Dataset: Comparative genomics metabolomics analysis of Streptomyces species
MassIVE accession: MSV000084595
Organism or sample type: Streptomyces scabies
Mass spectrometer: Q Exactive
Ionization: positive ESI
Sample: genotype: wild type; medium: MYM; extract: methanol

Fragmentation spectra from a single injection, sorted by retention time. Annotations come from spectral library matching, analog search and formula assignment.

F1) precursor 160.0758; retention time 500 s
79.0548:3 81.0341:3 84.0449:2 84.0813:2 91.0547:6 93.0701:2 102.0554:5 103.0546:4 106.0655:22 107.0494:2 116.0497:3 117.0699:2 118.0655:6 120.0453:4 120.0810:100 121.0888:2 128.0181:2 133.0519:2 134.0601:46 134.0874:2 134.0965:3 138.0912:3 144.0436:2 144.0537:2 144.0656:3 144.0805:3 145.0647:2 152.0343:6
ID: The ion is C10H10NO+.
Peaks: 91.0547: C7H7+ (loss of C3H3NO) | 106.0655: C7H8N+ (loss of C3H2O) | 118.0655: C8H8N+ (loss of C2H2O) | 134.0601: C8H8NO+ (loss of C2H2)

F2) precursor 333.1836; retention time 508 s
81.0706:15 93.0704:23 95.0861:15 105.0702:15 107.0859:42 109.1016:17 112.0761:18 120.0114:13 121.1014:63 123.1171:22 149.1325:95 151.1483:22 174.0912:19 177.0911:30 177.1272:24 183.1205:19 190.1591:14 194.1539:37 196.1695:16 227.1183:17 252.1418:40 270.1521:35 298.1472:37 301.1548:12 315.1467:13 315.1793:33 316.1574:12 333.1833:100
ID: C15H29N2O4S+; most likely C15H28N2O4S as [M+H]+. No structure assigned. Class: Carboxylic acids and derivatives.
Peaks: 81.0706: C6H9+ | 93.0704: C7H9+ | 95.0861: C7H11+ | 105.0702: C8H9+ | 107.0859: C8H11+ | 109.1016: C8H13+ | 112.0761: C6H10NO+ | 120.0114: C3H6NO2S+ | 121.1014: C9H13+ | 123.1171: C9H15+ | 149.1325: C11H17+ | 151.1483: C11H19+ | 174.0912: C11H12NO+ | 177.0911: C11H13O2+ | 177.1272: C12H17O+ | 183.1205: C11H19S+ | 190.1591: C13H20N+ | 194.1539: C12H20NO+ | 196.1695: C12H22NO+ | 252.1418: C14H22NOS+ (loss of CH7NO3) | 270.1521: C14H24NO2S+ (loss of CH5NO2) | 298.1472: C15H24NO3S+ (loss of H2O + NH3) | 316.1574: C15H26NO4S+ (loss of NH3) | 333.1833: C15H29N2O4S+ precursor

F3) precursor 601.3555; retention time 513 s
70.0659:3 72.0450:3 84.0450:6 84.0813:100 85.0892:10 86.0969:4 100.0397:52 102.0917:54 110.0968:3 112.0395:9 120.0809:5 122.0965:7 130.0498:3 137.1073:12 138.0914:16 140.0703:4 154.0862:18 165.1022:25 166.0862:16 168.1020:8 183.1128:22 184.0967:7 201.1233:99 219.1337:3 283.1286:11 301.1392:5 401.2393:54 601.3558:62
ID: [M+H]+, C27H48N6O9, O=C1CCC(=O)N(O)CCCCCNC(=O)CCC(=O)N(O)CCCCCNC(=O)CCC(=O)N(O)CCCCCN1, deferrioxamine E [level 2]. Belongs to Macrolactams.
Peaks: 70.0659: C4H8N+ | 72.0450: C3H6NO+ | 84.0450: C4H6NO+ | 84.0813: C5H10N+ | 86.0969: C5H12N+ | 100.0397: C4H6NO2+ | 102.0917: C5H12NO+ | 110.0968: C7H12N+ | 112.0395: C5H6NO2+ | 120.0809: C8H10N+ | 122.0965: C8H12N+ | 130.0498: C5H8NO3+ | 137.1073: C8H13N2+ | 138.0914: C8H12NO+ | 140.0703: C7H10NO2+ | 154.0862: C8H12NO2+ | 165.1022: C9H13N2O+ | 166.0862: C9H12NO2+ | 168.1020: C9H14NO2+ | 183.1128: C9H15N2O2+ | 184.0967: C9H14NO3+ | 201.1233: C9H17N2O3+ | 219.1337: C9H19N2O4+ | 283.1286: C13H19N2O5+ | 301.1392: C13H21N2O6+ | 401.2393: C18H33N4O6+ | 601.3558: C27H49N6O9+ precursor

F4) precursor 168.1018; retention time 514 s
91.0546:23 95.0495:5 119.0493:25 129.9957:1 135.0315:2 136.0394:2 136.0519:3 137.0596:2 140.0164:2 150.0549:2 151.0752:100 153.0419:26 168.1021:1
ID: The ion is C9H14NO2+. Class: Phenols.
Peaks: 91.0546: C7H7+ (loss of C2H7NO2) | 95.0495: C6H7O+ (loss of C3H7NO) | 119.0493: C8H7O+ (loss of CH7NO) | 151.0752: C9H11O2+ (loss of NH3) | 168.1021: C9H14NO2+ precursor

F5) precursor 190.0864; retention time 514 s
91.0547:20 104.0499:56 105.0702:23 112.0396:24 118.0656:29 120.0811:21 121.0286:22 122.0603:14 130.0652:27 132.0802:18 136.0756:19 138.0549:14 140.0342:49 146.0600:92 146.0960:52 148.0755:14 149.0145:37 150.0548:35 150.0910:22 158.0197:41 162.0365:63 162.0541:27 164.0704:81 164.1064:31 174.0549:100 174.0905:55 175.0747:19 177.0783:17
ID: The ion is C11H12NO2+.
Peaks: 91.0547: C7H7+ (loss of C4H5NO2) | 104.0499: C7H6N+ (loss of C4H6O2) | 105.0702: C8H9+ (loss of C3H3NO2) | 112.0396: C5H6NO2+ (loss of C6H6) | 118.0656: C8H8N+ (loss of C3H4O2) | 120.0811: C8H10N+ (loss of C3H2O2) | 121.0286: C7H5O2+ (loss of C4H7N) | 122.0603: C7H8NO+ (loss of C4H4O) | 130.0652: C9H8N+ (loss of C2H4O2) | 132.0802: C9H10N+ (loss of C2H2O2) | 136.0756: C8H10NO+ (loss of C3H2O) | 138.0549: C7H8NO2+ (loss of C4H4) | 146.0600: C9H8NO+ (loss of C2H4O) | 146.0960: C10H12N+ (loss of CO2) | 148.0755: C9H10NO+ (loss of C2H2O) | 150.0548: C8H8NO2+ (loss of C3H4) | 164.0704: C9H10NO2+ (loss of C2H2) | 174.0549: C10H8NO2+ (loss of CH4) | 177.0783: C10H11NO2+•

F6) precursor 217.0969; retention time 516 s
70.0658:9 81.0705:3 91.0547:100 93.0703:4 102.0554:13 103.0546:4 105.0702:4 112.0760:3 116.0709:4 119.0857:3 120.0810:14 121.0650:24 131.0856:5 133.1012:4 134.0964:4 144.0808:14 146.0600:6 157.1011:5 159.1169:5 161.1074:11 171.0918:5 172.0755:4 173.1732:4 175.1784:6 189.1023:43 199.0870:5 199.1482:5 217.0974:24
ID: The ion is C12H13N2O2+.
Peaks: 70.0658: C4H8N+ | 91.0547: C7H7+ | 102.0554: C4H8NO2+ | 105.0702: C8H9+ | 120.0810: C8H10N+ (loss of C4H3NO2) | 121.0650: C8H9O+ (loss of C4H4N2O) | 131.0856: C10H11+ (loss of C2H2N2O2) | 144.0808: C10H10N+ (loss of C2H3NO2) | 146.0600: C9H8NO+ (loss of C3H5NO) | 161.1074: C10H13N2+ (loss of C2O2) | 171.0918: C11H11N2+ (loss of CH2O2) | 189.1023: C11H13N2O+ (loss of CO) | 199.0870: C12H11N2O+ (loss of H2O) | 217.0974: C12H13N2O2+ precursor

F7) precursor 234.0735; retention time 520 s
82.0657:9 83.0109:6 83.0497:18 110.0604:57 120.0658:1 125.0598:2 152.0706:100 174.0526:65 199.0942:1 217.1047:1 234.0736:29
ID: C10H13NNaO4+; most likely C10H13NO4 as [M+Na]+. No structure assigned.
Peaks: 82.0657: C5H8N+ | 83.0109: C2H4NaO2+ | 83.0497: C5H7O+ | 110.0604: C6H8NO+ | 152.0706: C8H10NO2+ (loss of C2H3NaO2) | 174.0526: C8H9NNaO2+ (loss of C2H4O2) | 234.0736: C10H13NNaO4+ precursor

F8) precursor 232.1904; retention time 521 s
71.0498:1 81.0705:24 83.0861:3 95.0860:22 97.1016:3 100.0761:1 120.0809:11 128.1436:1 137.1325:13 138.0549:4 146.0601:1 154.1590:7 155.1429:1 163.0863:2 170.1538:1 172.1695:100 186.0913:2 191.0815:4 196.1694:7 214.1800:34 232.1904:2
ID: The ion is C12H26NO3+.
Peaks: 81.0705: C6H9+ | 95.0860: C7H11+ | 120.0809: C8H10N+ | 137.1325: C10H17+ (loss of C2H9NO3) | 154.1590: C10H20N+ (loss of C2H6O3) | 172.1695: C10H22NO+ (loss of C2H4O2) | 196.1694: C12H22NO+ (loss of 2 H2O) | 214.1800: C12H24NO2+ (loss of H2O) | 232.1904: C12H26NO3+ precursor

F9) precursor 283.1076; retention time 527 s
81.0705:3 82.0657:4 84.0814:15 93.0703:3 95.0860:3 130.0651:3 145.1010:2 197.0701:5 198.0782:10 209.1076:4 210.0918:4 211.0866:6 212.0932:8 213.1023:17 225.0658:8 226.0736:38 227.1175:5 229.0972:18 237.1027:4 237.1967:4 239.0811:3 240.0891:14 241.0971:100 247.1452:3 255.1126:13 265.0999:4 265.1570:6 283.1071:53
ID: The ion is C16H15N2O3+.
Peaks: 198.0782: C12H10N2O+• | 211.0866: C13H11N2O+ (loss of C3H4O2) | 213.1023: C13H13N2O+ (loss of C3H2O2) | 225.0658: C13H9N2O2+ (loss of C3H6O) | 226.0736: C13H10N2O2+• | 227.1175: C14H15N2O+ (loss of C2O2) | 229.0972: C13H13N2O2+ (loss of C3H2O) | 237.1027: C15H13N2O+ (loss of CH2O2) | 240.0891: C14H12N2O2+• | 241.0971: C14H13N2O2+ (loss of C2H2O) | 255.1126: C15H15N2O2+ (loss of CO) | 283.1071: C16H15N2O3+ precursor

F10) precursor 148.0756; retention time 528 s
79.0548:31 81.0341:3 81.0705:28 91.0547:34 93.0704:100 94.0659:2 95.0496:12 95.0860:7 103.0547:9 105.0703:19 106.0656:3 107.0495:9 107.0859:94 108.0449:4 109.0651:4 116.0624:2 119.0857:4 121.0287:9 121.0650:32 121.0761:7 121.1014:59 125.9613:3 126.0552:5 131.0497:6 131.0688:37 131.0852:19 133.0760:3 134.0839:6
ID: The ion is C9H10NO+.
Peaks: 79.0548: C6H7+ (loss of C3H3NO) | 81.0705: C6H9+ (loss of C3HNO) | 91.0547: C7H7+ (loss of C2H3NO) | 93.0704: C7H9+ (loss of C2HNO) | 95.0496: C6H7O+ (loss of C3H3N) | 103.0547: C8H7+ (loss of CH3NO) | 105.0703: C8H9+ (loss of HNCO) | 107.0495: C7H7O+ (loss of C2H3N) | 121.0650: C8H9O+ (loss of HCN) | 131.0497: C9H7O+ (loss of NH3)

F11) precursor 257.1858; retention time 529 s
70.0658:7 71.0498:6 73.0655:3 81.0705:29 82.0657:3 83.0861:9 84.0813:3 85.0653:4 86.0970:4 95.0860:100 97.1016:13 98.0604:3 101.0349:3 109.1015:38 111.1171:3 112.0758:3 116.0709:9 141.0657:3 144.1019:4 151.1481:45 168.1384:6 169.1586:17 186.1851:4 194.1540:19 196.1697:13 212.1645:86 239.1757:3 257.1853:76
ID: C13H25N2O3+; most likely C13H24N2O3 as [M+H]+. No structure assigned. Class: Carboxylic acids and derivatives.
Peaks: 70.0658: C4H8N+ | 71.0498: C4H7O+ | 81.0705: C6H9+ | 83.0861: C6H11+ | 95.0860: C7H11+ | 97.1016: C7H13+ | 109.1015: C8H13+ | 116.0709: C5H10NO2+ | 151.1481: C11H19+ | 168.1384: C10H18NO+ (loss of C3H7NO2) | 169.1586: C11H21O+ (loss of C2H4N2O2) | 186.1851: C11H24NO+ (loss of C2HNO2) | 194.1540: C12H20NO+ (loss of CH5NO2) | 196.1697: C12H22NO+ (loss of CH3NO2) | 212.1645: C12H22NO2+ (loss of CH3NO) | 257.1853: C13H25N2O3+ precursor

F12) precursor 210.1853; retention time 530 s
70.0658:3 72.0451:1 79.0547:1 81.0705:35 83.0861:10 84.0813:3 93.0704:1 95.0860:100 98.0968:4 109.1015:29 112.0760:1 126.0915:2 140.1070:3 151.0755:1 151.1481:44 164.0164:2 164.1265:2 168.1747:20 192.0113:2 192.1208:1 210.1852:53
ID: The ion is C13H24NO+.
Peaks: 81.0705: C6H9+ | 83.0861: C6H11+ | 95.0860: C7H11+ | 109.1015: C8H13+ | 151.1481: C11H19+ (loss of C2H5NO) | 168.1747: C11H22N+ (loss of C2H2O) | 210.1852: C13H24NO+ precursor
Possible structures for C13H23NO [M+H]+ (probability): N-[(2E,4E)-undeca-2,4-dienyl]acetamide, CCCCCCC=CC=CCNC(C)=O, p=0.12 | none of these, p=0.88

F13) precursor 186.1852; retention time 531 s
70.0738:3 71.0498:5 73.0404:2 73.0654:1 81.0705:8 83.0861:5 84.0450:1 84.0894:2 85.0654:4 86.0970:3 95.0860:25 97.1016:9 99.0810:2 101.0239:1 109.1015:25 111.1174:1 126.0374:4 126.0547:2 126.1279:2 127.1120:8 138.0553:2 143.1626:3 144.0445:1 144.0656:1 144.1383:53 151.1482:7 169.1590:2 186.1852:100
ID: The ion is C11H24NO+.
Peaks: 71.0498: C4H7O+ | 81.0705: C6H9+ | 83.0861: C6H11+ | 85.0654: C5H9O+ | 86.0970: C5H12N+ | 95.0860: C7H11+ (loss of C4H13NO) | 97.1016: C7H13+ (loss of C4H11NO) | 109.1015: C8H13+ (loss of C3H11NO) | 127.1120: C8H15O+ (loss of C3H9N) | 144.1383: C8H18NO+ (loss of C3H6) | 151.1482: C11H19+ (loss of H2O + NH3) | 186.1852: C11H24NO+ precursor

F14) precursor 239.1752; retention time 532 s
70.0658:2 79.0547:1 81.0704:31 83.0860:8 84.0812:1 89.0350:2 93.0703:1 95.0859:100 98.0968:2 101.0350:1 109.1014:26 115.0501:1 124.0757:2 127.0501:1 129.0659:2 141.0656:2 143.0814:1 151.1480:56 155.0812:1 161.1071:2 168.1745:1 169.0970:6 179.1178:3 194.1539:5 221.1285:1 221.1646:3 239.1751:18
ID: The ion is C13H23N2O2+.
Peaks: 81.0704: C6H9+ | 83.0860: C6H11+ | 95.0859: C7H11+ | 109.1014: C8H13+ | 151.1480: C11H19+ (loss of C2H4N2O2) | 169.0970: C8H13N2O2+ (loss of C5H10) | 194.1539: C12H20NO+ (loss of CH3NO) | 239.1751: C13H23N2O2+ precursor

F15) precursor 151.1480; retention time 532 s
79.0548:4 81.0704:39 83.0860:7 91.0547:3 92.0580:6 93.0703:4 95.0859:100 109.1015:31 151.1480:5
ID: The ion is C11H19+.
Peaks: 79.0548: C6H7+ (loss of C5H12) | 81.0704: C6H9+ (loss of C5H10) | 83.0860: C6H11+ (loss of C5H8) | 93.0703: C7H9+ (loss of C4H10) | 95.0859: C7H11+ (loss of C4H8) | 109.1015: C8H13+ (loss of C3H6) | 151.1480: C11H19+ precursor

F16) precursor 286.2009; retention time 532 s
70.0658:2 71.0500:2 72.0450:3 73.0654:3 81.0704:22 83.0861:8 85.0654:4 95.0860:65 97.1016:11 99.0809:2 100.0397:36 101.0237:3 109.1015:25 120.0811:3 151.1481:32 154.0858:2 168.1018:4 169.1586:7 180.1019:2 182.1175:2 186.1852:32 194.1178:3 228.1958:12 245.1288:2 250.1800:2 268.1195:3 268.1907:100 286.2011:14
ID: The ion is C15H28NO4+. Class: Fatty Acyls.
Peaks: 81.0704: C6H9+ | 83.0861: C6H11+ | 85.0654: C5H9O+ | 95.0860: C7H11+ | 97.1016: C7H13+ | 100.0397: C4H6NO2+ | 109.1015: C8H13+ | 151.1481: C11H19+ | 169.1586: C11H21O+ | 186.1852: C11H24NO+ | 228.1958: C13H26NO2+ (loss of C2H2O2) | 268.1907: C15H26NO3+ (loss of H2O) | 286.2011: C15H28NO4+ precursor

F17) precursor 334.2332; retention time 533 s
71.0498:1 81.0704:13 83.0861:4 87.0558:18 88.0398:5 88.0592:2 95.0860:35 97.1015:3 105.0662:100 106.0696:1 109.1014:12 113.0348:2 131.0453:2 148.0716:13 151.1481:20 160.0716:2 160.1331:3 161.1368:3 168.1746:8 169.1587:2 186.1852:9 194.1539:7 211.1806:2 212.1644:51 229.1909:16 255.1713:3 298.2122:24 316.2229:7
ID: C15H32N3O5+ fits the precursor and fragments; [M+H]+ of C15H31N3O5. Structure not assigned.
Peaks: 81.0704: C6H9+ | 87.0558: C3H7N2O+ | 88.0398: C3H6NO2+ | 95.0860: C7H11+ | 105.0662: C3H9N2O2+ | 109.1014: C8H13+ | 148.0716: C4H10N3O3+ | 151.1481: C11H19+ | 168.1746: C11H22N+ | 186.1852: C11H24NO+ | 194.1539: C12H20NO+ | 212.1644: C12H22NO2+ | 229.1909: C12H25N2O2+ | 298.2122: C15H28N3O3+ (loss of 2 H2O) | 316.2229: C15H30N3O4+ (loss of H2O)

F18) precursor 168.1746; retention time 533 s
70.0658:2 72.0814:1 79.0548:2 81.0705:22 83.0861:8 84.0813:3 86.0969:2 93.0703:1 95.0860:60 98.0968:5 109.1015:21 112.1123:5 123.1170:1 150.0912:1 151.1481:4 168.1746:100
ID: The ion is C11H22N+.
Peaks: 81.0705: C6H9+ (loss of C5H13N) | 83.0861: C6H11+ (loss of C5H11N) | 84.0813: C5H10N+ (loss of C6H12) | 95.0860: C7H11+ (loss of C4H11N) | 98.0968: C6H12N+ (loss of C5H10) | 109.1015: C8H13+ (loss of C3H9N) | 112.1123: C7H14N+ (loss of C4H8) | 151.1481: C11H19+ (loss of NH3) | 168.1746: C11H22N+ precursor

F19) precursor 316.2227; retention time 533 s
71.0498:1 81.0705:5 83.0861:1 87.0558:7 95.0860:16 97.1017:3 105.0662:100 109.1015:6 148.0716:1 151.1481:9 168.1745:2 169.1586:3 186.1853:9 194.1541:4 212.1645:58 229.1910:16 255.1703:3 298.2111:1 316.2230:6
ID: Formula C15H29N3O4 ([M+H]+), rings plus double bonds: 3. No structure assigned.
Peaks: 81.0705: C6H9+ | 87.0558: C3H7N2O+ | 95.0860: C7H11+ | 105.0662: C3H9N2O2+ | 109.1015: C8H13+ | 151.1481: C11H19+ | 186.1853: C11H24NO+ | 194.1541: C12H20NO+ | 212.1645: C12H22NO2+ | 229.1910: C12H25N2O2+ (loss of C3H5NO2) | 316.2230: C15H30N3O4+ precursor

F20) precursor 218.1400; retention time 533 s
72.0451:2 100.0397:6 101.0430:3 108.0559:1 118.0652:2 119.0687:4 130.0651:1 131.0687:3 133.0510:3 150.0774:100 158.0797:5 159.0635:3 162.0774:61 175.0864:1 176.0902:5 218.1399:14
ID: C11H16N5+; most likely C11H15N5 as [M+H]+. No structure assigned.
Peaks: 150.0774: C6H8N5+ (loss of C5H8) | 162.0774: C7H8N5+ (loss of C4H8) | 218.1399: C11H16N5+ precursor
Possible structures for C11H15N5 [M+H]+ (probability): 9-methyl-N-(3-methylbut-2-enyl)purin-6-amine, CC(C)=CCNc1ncnc2c1ncn2C, p=0.50 | CC(C)=CCNc1ncnc2c1cnn2C, p=0.07 | 7-methyl-N-(3-methylbut-2-enyl)purin-6-amine, CC(C)=CCNc1ncnc2ncn(C)c12, p=0.07 | none of these, p=0.36

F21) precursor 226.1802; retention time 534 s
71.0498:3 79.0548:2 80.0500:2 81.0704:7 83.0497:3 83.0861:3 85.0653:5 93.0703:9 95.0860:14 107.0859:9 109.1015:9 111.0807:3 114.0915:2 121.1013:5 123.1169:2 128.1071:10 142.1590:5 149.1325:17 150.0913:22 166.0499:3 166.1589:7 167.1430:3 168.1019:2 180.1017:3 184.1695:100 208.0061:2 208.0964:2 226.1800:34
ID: The ion is C13H24NO2+.
Peaks: 81.0704: C6H9+ | 85.0653: C5H9O+ | 93.0703: C7H9+ | 95.0860: C7H11+ | 107.0859: C8H11+ | 109.1015: C8H13+ | 121.1013: C9H13+ | 128.1071: C7H14NO+ (loss of C6H10O) | 142.1590: C9H20N+ (loss of C4H4O2) | 149.1325: C11H17+ (loss of C2H7NO2) | 166.1589: C11H20N+ (loss of C2H4O2) | 184.1695: C11H22NO+ (loss of C2H2O) | 226.1800: C13H24NO2+ precursor

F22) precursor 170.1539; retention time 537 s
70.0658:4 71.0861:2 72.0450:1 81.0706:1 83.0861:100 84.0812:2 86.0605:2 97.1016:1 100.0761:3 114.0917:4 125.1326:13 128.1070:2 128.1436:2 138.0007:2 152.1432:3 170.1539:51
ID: The ion is C10H20NO+.
Peaks: 70.0658: C4H8N+ | 83.0861: C6H11+ (loss of C4H9NO) | 114.0917: C6H12NO+ (loss of C4H8) | 125.1326: C9H17+ (loss of CH3NO) | 170.1539: C10H20NO+ precursor
